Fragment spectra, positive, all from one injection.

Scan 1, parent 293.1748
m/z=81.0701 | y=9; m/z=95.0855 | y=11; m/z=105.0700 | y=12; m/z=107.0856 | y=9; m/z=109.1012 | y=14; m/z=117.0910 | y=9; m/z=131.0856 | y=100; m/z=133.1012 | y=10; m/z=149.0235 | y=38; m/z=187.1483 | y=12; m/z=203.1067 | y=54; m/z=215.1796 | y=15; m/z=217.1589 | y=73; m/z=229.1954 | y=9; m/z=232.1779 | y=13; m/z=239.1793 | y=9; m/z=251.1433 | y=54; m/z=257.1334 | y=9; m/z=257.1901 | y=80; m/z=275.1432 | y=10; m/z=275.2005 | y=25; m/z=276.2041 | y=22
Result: Ion C17H25O4+, likely [M+H]+ of C17H24O4; structure open. (p = 0.94). RT 597 s.
Peak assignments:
  217.1589 C15H21O+
  215.1796 C16H23+
  203.1067 C13H15O2+
  187.1483 C14H19+
  149.0235 C8H5O3+
  133.1012 C10H13+
  131.0856 C10H11+
  117.0910 C6H13O2+
  109.1012 C8H13+
  107.0856 C8H11+
  105.0700 C8H9+
  95.0855 C7H11+
  81.0701 C6H9+

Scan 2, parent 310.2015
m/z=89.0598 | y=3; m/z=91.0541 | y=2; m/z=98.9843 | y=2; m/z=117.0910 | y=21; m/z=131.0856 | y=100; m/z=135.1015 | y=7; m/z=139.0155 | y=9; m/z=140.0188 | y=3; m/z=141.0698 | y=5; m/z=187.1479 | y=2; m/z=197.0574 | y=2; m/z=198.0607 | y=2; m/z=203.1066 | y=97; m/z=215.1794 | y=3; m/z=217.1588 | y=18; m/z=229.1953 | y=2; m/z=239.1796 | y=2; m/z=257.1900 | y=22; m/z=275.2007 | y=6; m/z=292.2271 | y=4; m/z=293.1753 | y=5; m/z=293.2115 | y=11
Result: Ion C17H28NO4+, likely [M+NH4]+ of C17H24O4; structure open. (p = 0.96). RT 596 s.
Peak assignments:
  293.1753 C17H25O4+
  217.1588 C15H21O+
  141.0698 C11H9+
  135.1015 C6H15O3+
  131.0856 C10H11+
  117.0910 C6H13O2+

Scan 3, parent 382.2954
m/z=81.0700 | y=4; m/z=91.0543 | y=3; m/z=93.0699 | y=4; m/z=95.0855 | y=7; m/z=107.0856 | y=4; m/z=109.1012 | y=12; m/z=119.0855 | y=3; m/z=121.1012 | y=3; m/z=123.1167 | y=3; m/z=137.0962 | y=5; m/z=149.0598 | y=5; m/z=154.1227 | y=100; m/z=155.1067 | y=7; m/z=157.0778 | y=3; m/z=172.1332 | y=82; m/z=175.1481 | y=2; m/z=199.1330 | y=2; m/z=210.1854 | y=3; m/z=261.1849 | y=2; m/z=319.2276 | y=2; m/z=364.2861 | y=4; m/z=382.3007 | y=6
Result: Ion formula C22H40NO4+; adduct and structure open. (p = 0.99). RT 596 s.
Peak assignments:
  172.1332 C9H18NO2+
  155.1067 C9H15O2+
  154.1227 C9H16NO+
  149.0598 C9H9O2+
  137.0962 C9H13O+
  109.1012 C8H13+
  95.0855 C7H11+

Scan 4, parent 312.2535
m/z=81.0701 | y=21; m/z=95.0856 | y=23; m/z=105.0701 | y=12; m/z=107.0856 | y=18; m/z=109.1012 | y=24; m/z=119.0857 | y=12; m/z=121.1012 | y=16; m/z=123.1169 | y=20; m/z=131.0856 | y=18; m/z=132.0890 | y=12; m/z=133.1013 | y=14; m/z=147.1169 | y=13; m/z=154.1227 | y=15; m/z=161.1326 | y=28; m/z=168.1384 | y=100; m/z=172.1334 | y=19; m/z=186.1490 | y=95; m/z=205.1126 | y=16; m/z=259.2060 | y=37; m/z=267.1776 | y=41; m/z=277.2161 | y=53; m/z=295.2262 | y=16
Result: Ion formula C18H34NO3+; adduct and structure open. (p = 0.99). RT 595 s.
Peak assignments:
  295.2262 C18H31O3+
  277.2161 C18H29O2+
  259.2060 C18H27O+
  186.1490 C10H20NO2+
  172.1334 C9H18NO2+
  168.1384 C10H18NO+
  161.1326 C12H17+
  154.1227 C9H16NO+
  147.1169 C11H15+
  133.1013 C10H13+
  131.0856 C10H11+
  123.1169 C9H15+
  121.1012 C9H13+
  119.0857 C9H11+
  109.1012 C8H13+
  107.0856 C8H11+
  105.0701 C8H9+
  95.0856 C7H11+
  81.0701 C6H9+

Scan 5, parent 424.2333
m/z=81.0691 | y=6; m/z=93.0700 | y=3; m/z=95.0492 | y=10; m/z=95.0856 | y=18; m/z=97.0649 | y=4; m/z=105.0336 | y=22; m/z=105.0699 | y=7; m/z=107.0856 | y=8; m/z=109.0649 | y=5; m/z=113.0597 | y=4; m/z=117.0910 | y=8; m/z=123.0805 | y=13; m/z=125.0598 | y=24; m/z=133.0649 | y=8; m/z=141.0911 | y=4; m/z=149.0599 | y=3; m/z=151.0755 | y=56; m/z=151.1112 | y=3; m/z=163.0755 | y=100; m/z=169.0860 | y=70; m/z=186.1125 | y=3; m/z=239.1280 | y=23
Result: Ion C22H34NO7+, likely [M+NH4]+ of C22H30O7; structure open. (p = 0.98). RT 595 s.
Peak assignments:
  239.1280 C13H19O4+
  169.0860 C9H13O3+
  163.0755 C10H11O2+
  151.0755 C9H11O2+
  141.0911 C8H13O2+
  133.0649 C9H9O+
  125.0598 C7H9O2+
  123.0805 C8H11O+
  117.0910 C6H13O2+
  113.0597 C6H9O2+
  109.0649 C7H9O+
  107.0856 C8H11+
  105.0699 C8H9+
  105.0336 C7H5O+
  95.0856 C7H11+
  95.0492 C6H7O+
  81.0691 C6H9+

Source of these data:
Source given for the study: environmental samples
Instrument: Q Exactive
Study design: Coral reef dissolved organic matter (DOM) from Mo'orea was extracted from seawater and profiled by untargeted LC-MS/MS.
Setting: coral reef, Mo'orea
Method: Q Exactive LC-MS/MS, PPL extract
Material: seawater DOM (PPL extract)
Study: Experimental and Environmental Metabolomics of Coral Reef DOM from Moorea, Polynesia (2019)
